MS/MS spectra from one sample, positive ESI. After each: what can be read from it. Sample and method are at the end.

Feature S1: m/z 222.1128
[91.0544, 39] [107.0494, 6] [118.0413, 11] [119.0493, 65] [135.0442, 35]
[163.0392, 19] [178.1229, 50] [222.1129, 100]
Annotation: Composition C12H16NO3+; not identified further. Estimated probability 1.00. Retention 549 s.
Peak formulas, by exact mass: 91.0544 C7H7+; 107.0494 C7H7O+; 118.0413 C8H6O+•; 119.0493 C8H7O+; 135.0442 C8H7O2+; 163.0392 C9H7O3+; 178.1229 C11H16NO+; 222.1129 C12H16NO3+ precursor

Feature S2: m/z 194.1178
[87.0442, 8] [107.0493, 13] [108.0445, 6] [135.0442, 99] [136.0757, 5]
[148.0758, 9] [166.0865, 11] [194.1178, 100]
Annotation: Composition C11H16NO2+; not identified further. Estimated probability 1.00. Retention 551 s.
Possible structures (probability): 14% isoproterenol, CC(C)NCC(O)c1ccc(O)c(O)c1 as [M+H-H2O]+; 6% 2-phenyl-2-(propan-2-ylamino)acetic acid, CC(C)NC(C(=O)O)c1ccccc1 as [M+H]+; 5% (4-carboxyphenyl)methyl-trimethylazanium, C[N+](C)(C)Cc1ccc(C(=O)O)cc1 as [M]+; 4% 2-phenyl-2-(propylamino)acetic acid, CCCNC(C(=O)O)c1ccccc1 as [M+H]+; 71% none of these
Peak formulas, by exact mass: 87.0442 C4H7O2+; 107.0493 C7H7O+; 108.0445 C6H6NO+; 135.0442 C8H7O2+; 136.0757 C8H10NO+; 148.0758 C9H10NO+; 166.0865 C9H12NO2+; 194.1178 C11H16NO2+ precursor

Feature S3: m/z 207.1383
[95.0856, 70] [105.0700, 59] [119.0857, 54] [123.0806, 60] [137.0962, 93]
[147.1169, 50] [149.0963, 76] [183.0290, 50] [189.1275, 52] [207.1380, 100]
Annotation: Composition C13H19O2+; not identified further. Estimated probability 0.99. Retention 553 s.
Peak formulas, by exact mass: 95.0856 C7H11+; 105.0700 C8H9+; 119.0857 C9H11+; 123.0806 C8H11O+; 137.0962 C9H13O+; 147.1169 C11H15+; 149.0963 C10H13O+; 189.1275 C13H17O+; 207.1380 C13H19O2+ precursor

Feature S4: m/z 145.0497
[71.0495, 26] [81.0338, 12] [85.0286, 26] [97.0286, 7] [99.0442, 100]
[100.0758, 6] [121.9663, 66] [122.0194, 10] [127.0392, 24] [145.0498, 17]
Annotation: Composition C6H9O4+; not identified further. Estimated probability 1.00. Retention 555 s.
Peak formulas, by exact mass: 71.0495 C4H7O+; 81.0338 C5H5O+; 85.0286 C4H5O2+; 97.0286 C5H5O2+; 99.0442 C5H7O2+; 127.0392 C6H7O3+; 145.0498 C6H9O4+ precursor

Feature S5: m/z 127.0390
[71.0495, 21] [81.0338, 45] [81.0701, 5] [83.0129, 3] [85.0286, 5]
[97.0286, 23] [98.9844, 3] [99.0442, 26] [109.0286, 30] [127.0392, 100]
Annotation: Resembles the [M+H-H2O]+ spectrum of 3,4-dihydroxyphenylglycol (OCC(O)c1ccc(O)c(O)c1, m/z 153.0546); the precursor differs by -C2H2. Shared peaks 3, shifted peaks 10. Ion formula C6H7O3+. The scaffold is a hypothesis. Co-elutes with S4, which gives this ion as a fragment: possibly formed in the source. Retention 556 s.
Peak formulas, by exact mass: 71.0495 C4H7O+; 81.0338 C5H5O+; 83.0129 C4H3O2+; 85.0286 C4H5O2+; 97.0286 C5H5O2+; 99.0442 C5H7O2+; 109.0286 C6H5O2+; 127.0392 C6H7O3+ precursor

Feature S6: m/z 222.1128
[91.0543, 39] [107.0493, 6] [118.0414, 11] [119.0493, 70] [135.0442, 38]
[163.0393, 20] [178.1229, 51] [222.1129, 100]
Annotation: Composition C12H16NO3+; not identified further. Estimated probability 1.00. Retention 558 s.
Peak formulas, by exact mass: 91.0543 C7H7+; 107.0493 C7H7O+; 118.0414 C8H6O+•; 119.0493 C8H7O+; 135.0442 C8H7O2+; 163.0393 C9H7O3+; 178.1229 C11H16NO+; 222.1129 C12H16NO3+ precursor

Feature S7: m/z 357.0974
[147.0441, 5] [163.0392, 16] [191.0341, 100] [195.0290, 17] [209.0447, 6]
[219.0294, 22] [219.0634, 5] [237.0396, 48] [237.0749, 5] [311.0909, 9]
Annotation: Composition C19H17O7+; not identified further. Estimated probability 1.00. Retention 560 s.
Peak formulas, by exact mass: 147.0441 C9H7O2+; 163.0392 C9H7O3+; 191.0341 C10H7O4+; 195.0290 C9H7O5+; 209.0447 C10H9O5+; 219.0294 C11H7O5+; 237.0396 C11H9O6+; 311.0909 C18H15O5+

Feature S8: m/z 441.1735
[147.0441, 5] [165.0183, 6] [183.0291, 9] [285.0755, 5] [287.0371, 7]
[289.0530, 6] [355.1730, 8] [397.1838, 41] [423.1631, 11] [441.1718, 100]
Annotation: Ion C19H30NaO10+, likely [M+Na]+ of C19H30O10; structure open. Estimated probability 0.94. Retention 561 s.
Possible structures for C19H30O10 [M+Na]+ (probability): 12% CC(C)C1=CC(OC2OC(COC(=O)CC(=O)O)C(O)C(O)C2O)C(C)(O)CC1; 8% C=CC(C)(O)CCC=C(C)COC1OC(COC(=O)CC(=O)O)C(O)C(O)C1O (in silico); 80% none of these
Peak formulas, by exact mass: 147.0441 C9H7O2+; 165.0183 C8H5O4+; 183.0291 C8H7O5+; 285.0755 C16H13O5+; 287.0371 C9H12NaO9+; 289.0530 C9H14NaO9+; 355.1730 C16H28NaO7+; 397.1838 C18H30NaO8+; 423.1631 C19H28NaO9+; 441.1718 C19H30NaO10+ precursor

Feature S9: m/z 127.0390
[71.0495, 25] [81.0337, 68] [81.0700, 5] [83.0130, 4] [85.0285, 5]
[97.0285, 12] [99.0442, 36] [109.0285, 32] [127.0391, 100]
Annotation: Composition C6H7O3+; not identified further. Estimated probability 1.00. Retention 565 s.
Peak formulas, by exact mass: 71.0495 C4H7O+; 81.0337 C5H5O+; 83.0130 C4H3O2+; 85.0285 C4H5O2+; 97.0285 C5H5O2+; 99.0442 C5H7O2+; 109.0285 C6H5O2+; 127.0391 C6H7O3+ precursor

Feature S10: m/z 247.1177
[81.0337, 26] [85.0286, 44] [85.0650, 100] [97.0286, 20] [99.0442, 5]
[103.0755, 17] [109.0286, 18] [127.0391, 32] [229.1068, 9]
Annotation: Composition C11H19O6+; not identified further. Estimated probability 1.00. Retention 567 s.
Peak formulas, by exact mass: 81.0337 C5H5O+; 85.0286 C4H5O2+; 85.0650 C5H9O+; 97.0286 C5H5O2+; 99.0442 C5H7O2+; 103.0755 C5H11O2+; 109.0286 C6H5O2+; 127.0391 C6H7O3+; 229.1068 C11H17O5+

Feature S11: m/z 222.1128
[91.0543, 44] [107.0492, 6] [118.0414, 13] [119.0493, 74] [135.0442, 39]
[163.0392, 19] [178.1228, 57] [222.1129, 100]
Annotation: Composition C12H16NO3+; not identified further. Estimated probability 1.00. Retention 567 s.
Peak formulas, by exact mass: 91.0543 C7H7+; 107.0492 C7H7O+; 118.0414 C8H6O+•; 119.0493 C8H7O+; 135.0442 C8H7O2+; 163.0392 C9H7O3+; 178.1228 C11H16NO+; 222.1129 C12H16NO3+ precursor

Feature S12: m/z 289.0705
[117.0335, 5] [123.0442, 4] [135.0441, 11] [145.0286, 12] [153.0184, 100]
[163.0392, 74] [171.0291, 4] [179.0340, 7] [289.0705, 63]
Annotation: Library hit: Eriodictyol; C15H12O6; [M+H]+; O=C1CC(c2ccc(O)c(O)c2)Oc2cc(O)cc(O)c21. Ambiguous: O=C1c2cc(O)cc(O)c2OCC1c1ccc(O)c(O)c1 fits too. Belongs to Phenylpropanoids and polyketides > Flavonoids. Retention 568 s.
Peak formulas, by exact mass: 117.0335 C8H5O+; 123.0442 C7H7O2+; 135.0441 C8H7O2+; 145.0286 C9H5O2+; 153.0184 C7H5O4+; 163.0392 C9H7O3+; 171.0291 C7H7O5+; 179.0340 C9H7O4+; 289.0705 C15H13O6+ precursor

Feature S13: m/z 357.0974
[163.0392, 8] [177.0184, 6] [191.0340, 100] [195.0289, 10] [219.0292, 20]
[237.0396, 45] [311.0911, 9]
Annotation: Composition C19H17O7+; not identified further. Estimated probability 1.00. Retention 569 s.
Peak formulas, by exact mass: 163.0392 C9H7O3+; 177.0184 C9H5O4+; 191.0340 C10H7O4+; 195.0289 C9H7O5+; 219.0292 C11H7O5+; 237.0396 C11H9O6+; 311.0911 C18H15O5+

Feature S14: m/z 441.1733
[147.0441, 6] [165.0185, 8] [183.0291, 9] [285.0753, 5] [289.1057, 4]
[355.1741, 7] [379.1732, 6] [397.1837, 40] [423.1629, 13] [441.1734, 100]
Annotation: Ion C19H30NaO10+, likely [M+Na]+ of C19H30O10; structure open. Estimated probability 0.95. Retention 569 s.
Possible structures for C19H30O10 [M+Na]+ (probability): 12% CC(C)C1=CC(OC2OC(COC(=O)CC(=O)O)C(O)C(O)C2O)C(C)(O)CC1; 8% C=CC(C)(O)CCC=C(C)COC1OC(COC(=O)CC(=O)O)C(O)C(O)C1O (in silico); 80% none of these
Peak formulas, by exact mass: 147.0441 C9H7O2+; 165.0185 C8H5O4+; 183.0291 C8H7O5+; 285.0753 C16H13O5+; 289.1057 C14H18NaO5+; 355.1741 C16H28NaO7+; 379.1732 C18H28NaO7+; 397.1837 C18H30NaO8+; 423.1629 C19H28NaO9+; 441.1734 C19H30NaO10+ precursor

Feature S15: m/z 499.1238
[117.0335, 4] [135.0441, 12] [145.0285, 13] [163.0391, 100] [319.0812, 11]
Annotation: [M+H-H2O]+, C25H24O12, O=C(C=Cc1ccc(O)c(O)c1)OC1CC(O)(C(=O)O)CC(OC(=O)C=Cc2ccc(O)c(O)c2)C1O, Isochlorogenic acid A [level 2] Could also be Cynarin (O=C(C=Cc1ccc(O)c(O)c1)OC1CC(OC(=O)C=Cc2ccc(O)c(O)c2)(C(=O)O)CC(O)C1O). Compound class: Organic oxygen compounds > Organooxygen compounds. Retention 571 s.
Peak formulas, by exact mass: 117.0335 C8H5O+; 135.0441 C8H7O2+; 145.0285 C9H5O2+; 163.0391 C9H7O3+; 319.0812 C16H15O7+

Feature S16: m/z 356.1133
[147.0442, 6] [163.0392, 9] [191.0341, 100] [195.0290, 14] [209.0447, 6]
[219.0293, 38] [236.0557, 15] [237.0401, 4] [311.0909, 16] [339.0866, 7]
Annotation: Composition C19H18NO6+; not identified further. Class: Flavonoids. Estimated probability 0.98. Retention 573 s.
Peak formulas, by exact mass: 147.0442 C9H7O2+; 163.0392 C9H7O3+; 191.0341 C10H7O4+; 195.0290 C9H7O5+; 209.0447 C10H9O5+; 219.0293 C11H7O5+; 236.0557 C11H10NO5+; 237.0401 C11H9O6+; 311.0909 C18H15O5+; 339.0866 C19H15O6+

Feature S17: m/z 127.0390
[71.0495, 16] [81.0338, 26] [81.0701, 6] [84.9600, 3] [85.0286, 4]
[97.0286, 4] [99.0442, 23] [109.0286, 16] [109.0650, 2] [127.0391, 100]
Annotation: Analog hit: patulin | O=C1C=C2C(=CCOC2O)O1 | [M+H]+ | delta -27.9949 | -CO. (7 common, 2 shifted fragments) So [M+H]+ of C6H6O3. The formula is firmer than the structure. Retention 574 s.
Peak formulas, by exact mass: 71.0495 C4H7O+; 81.0338 C5H5O+; 85.0286 C4H5O2+; 99.0442 C5H7O2+; 109.0286 C6H5O2+; 127.0391 C6H7O3+ precursor

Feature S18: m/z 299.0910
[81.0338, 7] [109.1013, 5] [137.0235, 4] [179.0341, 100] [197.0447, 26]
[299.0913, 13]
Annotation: Level 3: related to the [M+H]+ ion of 2',6-Dihydroxyflavanone, O=C1CC(c2ccccc2O)Oc2ccc(O)cc21, with +C2H2O (+42.0106 Da). (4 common, 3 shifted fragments) Formula C17H14O5, [M+H]+. The link is tentative. Retention 579 s.
Peak formulas, by exact mass: 81.0338 C5H5O+; 137.0235 C7H5O3+; 179.0341 C9H7O4+; 299.0913 C17H15O5+ precursor

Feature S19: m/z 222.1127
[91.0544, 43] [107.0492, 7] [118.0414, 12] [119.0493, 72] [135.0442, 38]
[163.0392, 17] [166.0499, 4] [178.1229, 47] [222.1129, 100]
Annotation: Composition C12H16NO3+; not identified further. Estimated probability 1.00. Retention 579 s.
Peak formulas, by exact mass: 91.0544 C7H7+; 107.0492 C7H7O+; 118.0414 C8H6O+•; 119.0493 C8H7O+; 135.0442 C8H7O2+; 163.0392 C9H7O3+; 166.0499 C8H8NO3+; 178.1229 C11H16NO+; 222.1129 C12H16NO3+ precursor

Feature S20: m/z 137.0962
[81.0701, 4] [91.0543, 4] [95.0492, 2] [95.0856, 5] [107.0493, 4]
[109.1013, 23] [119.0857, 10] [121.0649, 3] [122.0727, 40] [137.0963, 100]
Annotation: Composition C9H13O+; not identified further. Estimated probability 1.00. Retention 582 s.
Peak formulas, by exact mass: 81.0701 C6H9+; 91.0543 C7H7+; 95.0492 C6H7O+; 95.0856 C7H11+; 107.0493 C7H7O+; 109.1013 C8H13+; 119.0857 C9H11+; 121.0649 C8H9O+; 122.0727 C8H10O+•; 137.0963 C9H13O+ precursor

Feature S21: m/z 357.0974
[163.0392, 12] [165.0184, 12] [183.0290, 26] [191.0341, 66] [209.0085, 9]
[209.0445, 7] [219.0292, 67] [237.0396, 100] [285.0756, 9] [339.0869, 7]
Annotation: Composition C19H17O7+; not identified further. Estimated probability 1.00. Retention 584 s.
Peak formulas, by exact mass: 163.0392 C9H7O3+; 165.0184 C8H5O4+; 183.0290 C8H7O5+; 191.0341 C10H7O4+; 209.0085 C9H5O6+; 209.0445 C10H9O5+; 219.0292 C11H7O5+; 237.0396 C11H9O6+; 285.0756 C16H13O5+; 339.0869 C19H15O6+

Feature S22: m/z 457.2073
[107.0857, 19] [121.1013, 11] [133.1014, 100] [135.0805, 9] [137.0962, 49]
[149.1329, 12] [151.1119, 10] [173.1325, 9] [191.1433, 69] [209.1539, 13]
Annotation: Ion C22H33O10+, likely [M+H]+ of C22H32O10; structure open. Class: Fatty Acyls. Estimated probability 0.97. Retention 585 s.
Possible structures for C22H32O10 [M+H]+ (probability): 19% CC1=CC(=O)CC(C)(C)C1C=CC(C)OC1OC(COC(=O)CC(=O)O)C(O)C(O)C1O (in silico); 81% none of these
Peak formulas, by exact mass: 107.0857 C8H11+; 121.1013 C9H13+; 133.1014 C10H13+; 135.0805 C9H11O+; 137.0962 C9H13O+; 149.1329 C11H17+; 151.1119 C10H15O+; 173.1325 C13H17+; 191.1433 C13H19O+; 209.1539 C13H21O2+

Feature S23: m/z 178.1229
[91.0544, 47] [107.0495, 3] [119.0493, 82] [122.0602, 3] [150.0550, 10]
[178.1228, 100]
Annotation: Composition C11H16NO+; not identified further. Estimated probability 1.00. Retention 586 s.
Peak formulas, by exact mass: 91.0544 C7H7+; 107.0495 C7H7O+; 119.0493 C8H7O+; 122.0602 C7H8NO+; 178.1228 C11H16NO+ precursor

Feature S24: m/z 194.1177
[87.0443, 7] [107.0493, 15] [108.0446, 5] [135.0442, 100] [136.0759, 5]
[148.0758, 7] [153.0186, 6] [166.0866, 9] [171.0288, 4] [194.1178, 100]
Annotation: Composition C11H16NO2+; not identified further. Estimated probability 0.99. Retention 586 s.
Peak formulas, by exact mass: 87.0443 C4H7O2+; 107.0493 C7H7O+; 108.0446 C6H6NO+; 135.0442 C8H7O2+; 136.0759 C8H10NO+; 148.0758 C9H10NO+; 166.0866 C9H12NO2+; 194.1178 C11H16NO2+ precursor

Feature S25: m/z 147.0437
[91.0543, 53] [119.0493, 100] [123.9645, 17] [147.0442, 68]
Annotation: Composition C9H7O2+; not identified further. Estimated probability 1.00. Retention 587 s.
Peak formulas, by exact mass: 91.0543 C7H7+; 119.0493 C8H7O+; 147.0442 C9H7O2+ precursor

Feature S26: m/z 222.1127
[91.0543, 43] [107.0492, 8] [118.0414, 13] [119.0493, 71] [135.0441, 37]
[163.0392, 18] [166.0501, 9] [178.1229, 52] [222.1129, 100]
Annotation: Composition C12H16NO3+; not identified further. Estimated probability 1.00. Retention 587 s.
Peak formulas, by exact mass: 91.0543 C7H7+; 107.0492 C7H7O+; 118.0414 C8H6O+•; 119.0493 C8H7O+; 135.0441 C8H7O2+; 163.0392 C9H7O3+; 166.0501 C8H8NO3+; 178.1229 C11H16NO+; 222.1129 C12H16NO3+ precursor

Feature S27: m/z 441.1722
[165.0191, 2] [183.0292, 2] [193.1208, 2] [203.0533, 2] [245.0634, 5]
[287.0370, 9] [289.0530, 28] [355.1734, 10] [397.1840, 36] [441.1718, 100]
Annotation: Ion C19H30NaO10+, likely [M+Na]+ of C19H30O10; structure open. Estimated probability 0.95. Retention 588 s.
Possible structures for C19H30O10 [M+Na]+ (probability): 12% CC(C)C1=CC(OC2OC(COC(=O)CC(=O)O)C(O)C(O)C2O)C(C)(O)CC1; 8% C=CC(C)(O)CCC=C(C)COC1OC(COC(=O)CC(=O)O)C(O)C(O)C1O (in silico); 80% none of these
Peak formulas, by exact mass: 165.0191 C8H5O4+; 183.0292 C8H7O5+; 193.1208 C10H18NaO2+; 203.0533 C6H12NaO6+; 245.0634 C8H14NaO7+; 287.0370 C9H12NaO9+; 289.0530 C9H14NaO9+; 355.1734 C16H28NaO7+; 397.1840 C18H30NaO8+; 441.1718 C19H30NaO10+ precursor

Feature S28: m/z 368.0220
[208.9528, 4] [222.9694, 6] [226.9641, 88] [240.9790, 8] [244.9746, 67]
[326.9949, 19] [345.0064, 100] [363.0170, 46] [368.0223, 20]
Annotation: Not annotated. Retention 588 s.

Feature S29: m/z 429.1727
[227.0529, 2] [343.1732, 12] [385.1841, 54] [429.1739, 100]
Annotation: Ion C18H30NaO10+, likely [M+Na]+ of C18H30O10; structure open. Estimated probability 0.95. Retention 591 s.
Peak formulas, by exact mass: 227.0529 C8H12NaO6+; 343.1732 C15H28NaO7+; 385.1841 C17H30NaO8+; 429.1739 C18H30NaO10+ precursor

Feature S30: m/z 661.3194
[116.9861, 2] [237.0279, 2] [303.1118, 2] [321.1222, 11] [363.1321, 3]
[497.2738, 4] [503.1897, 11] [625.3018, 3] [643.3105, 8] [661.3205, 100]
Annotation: Unassigned. Retention 592 s.

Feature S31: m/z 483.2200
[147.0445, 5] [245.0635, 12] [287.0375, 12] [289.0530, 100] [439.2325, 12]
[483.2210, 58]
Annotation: Ion C22H36NaO10+, likely [M+Na]+ of C22H36O10; structure open. Estimated probability 0.95. Retention 592 s.
Peak formulas, by exact mass: 147.0445 C9H7O2+; 245.0635 C8H14NaO7+; 287.0375 C9H12NaO9+; 289.0530 C9H14NaO9+; 439.2325 C21H36NaO8+; 483.2210 C22H36NaO10+ precursor

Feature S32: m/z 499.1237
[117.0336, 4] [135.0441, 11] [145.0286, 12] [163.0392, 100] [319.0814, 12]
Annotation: [M+H-H2O]+ of Isochlorogenic acid A (C25H24O12); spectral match. O=C(C=Cc1ccc(O)c(O)c1)OC1CC(O)(C(=O)O)CC(OC(=O)C=Cc2ccc(O)c(O)c2)C1O Ambiguous: Cynarin (O=C(C=Cc1ccc(O)c(O)c1)OC1CC(OC(=O)C=Cc2ccc(O)c(O)c2)(C(=O)O)CC(O)C1O) fits too. Belongs to Organooxygen compounds. Retention 594 s.
Peak formulas, by exact mass: 117.0336 C8H5O+; 135.0441 C8H7O2+; 145.0286 C9H5O2+; 163.0392 C9H7O3+; 319.0814 C16H15O7+

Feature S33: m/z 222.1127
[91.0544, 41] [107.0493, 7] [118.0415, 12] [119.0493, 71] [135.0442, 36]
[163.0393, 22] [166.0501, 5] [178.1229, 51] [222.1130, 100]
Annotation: Composition C12H16NO3+; not identified further. Estimated probability 1.00. Retention 596 s.
Peak formulas, by exact mass: 91.0544 C7H7+; 107.0493 C7H7O+; 118.0415 C8H6O+•; 119.0493 C8H7O+; 135.0442 C8H7O2+; 163.0393 C9H7O3+; 166.0501 C8H8NO3+; 178.1229 C11H16NO+; 222.1130 C12H16NO3+ precursor

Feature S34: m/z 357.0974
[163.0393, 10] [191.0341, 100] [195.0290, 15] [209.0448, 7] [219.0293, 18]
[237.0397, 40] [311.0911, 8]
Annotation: Composition C19H17O7+; not identified further. Estimated probability 1.00. Retention 597 s.
Peak formulas, by exact mass: 163.0393 C9H7O3+; 191.0341 C10H7O4+; 195.0290 C9H7O5+; 209.0448 C10H9O5+; 219.0293 C11H7O5+; 237.0397 C11H9O6+; 311.0911 C18H15O5+

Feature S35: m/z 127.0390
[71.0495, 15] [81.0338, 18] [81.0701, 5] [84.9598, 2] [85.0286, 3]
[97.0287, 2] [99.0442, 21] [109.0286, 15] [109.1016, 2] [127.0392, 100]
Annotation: Composition C6H7O3+; not identified further. Estimated probability 1.00. Retention 598 s.
Peak formulas, by exact mass: 71.0495 C4H7O+; 81.0338 C5H5O+; 85.0286 C4H5O2+; 97.0287 C5H5O2+; 99.0442 C5H7O2+; 109.0286 C6H5O2+; 127.0392 C6H7O3+ precursor

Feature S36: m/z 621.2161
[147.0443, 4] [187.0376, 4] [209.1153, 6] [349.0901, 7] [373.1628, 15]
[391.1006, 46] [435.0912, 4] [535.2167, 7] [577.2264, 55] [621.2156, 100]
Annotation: Ion C28H38NaO14+, likely [M+Na]+ of C28H38O14; structure open. Estimated probability 0.99. Retention 599 s.
Peak formulas, by exact mass: 147.0443 C9H7O2+; 187.0376 C9H8NaO3+; 209.1153 C10H18NaO3+; 349.0901 C15H18NaO8+; 373.1628 C19H26NaO6+; 391.1006 C17H20NaO9+; 535.2167 C25H36NaO11+; 577.2264 C27H38NaO12+; 621.2156 C28H38NaO14+ precursor

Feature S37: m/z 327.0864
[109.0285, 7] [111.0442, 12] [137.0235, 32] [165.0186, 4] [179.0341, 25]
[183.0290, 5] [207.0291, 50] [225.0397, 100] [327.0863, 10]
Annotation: Composition C18H15O6+; not identified further. Estimated probability 0.99. Retention 602 s.
Peak formulas, by exact mass: 109.0285 C6H5O2+; 111.0442 C6H7O2+; 137.0235 C7H5O3+; 165.0186 C8H5O4+; 179.0341 C9H7O4+; 183.0290 C8H7O5+; 207.0291 C10H7O5+; 225.0397 C10H9O6+; 327.0863 C18H15O6+ precursor

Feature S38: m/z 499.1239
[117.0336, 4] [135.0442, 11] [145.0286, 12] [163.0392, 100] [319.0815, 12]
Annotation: [M+H-H2O]+, C25H24O12, O=C(C=Cc1ccc(O)c(O)c1)OC1CC(O)(C(=O)O)CC(OC(=O)C=Cc2ccc(O)c(O)c2)C1O, Isochlorogenic acid A [level 2] Could also be Cynarin (O=C(C=Cc1ccc(O)c(O)c1)OC1CC(OC(=O)C=Cc2ccc(O)c(O)c2)(C(=O)O)CC(O)C1O). Belongs to Organooxygen compounds. Retention 604 s.
Peak formulas, by exact mass: 117.0336 C8H5O+; 135.0442 C8H7O2+; 145.0286 C9H5O2+; 163.0392 C9H7O3+; 319.0815 C16H15O7+

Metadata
Organism: Solanum lycopersicum
MS platform: Q Exactive
Study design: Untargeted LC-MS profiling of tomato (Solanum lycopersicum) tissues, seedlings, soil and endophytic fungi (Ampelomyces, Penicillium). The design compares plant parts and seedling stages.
Extract: methanol-water (1:1)
Material: Core
Method: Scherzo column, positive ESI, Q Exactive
Title: Tomato Endophyte Positive Mode
Tags: Tomato, Endophyte
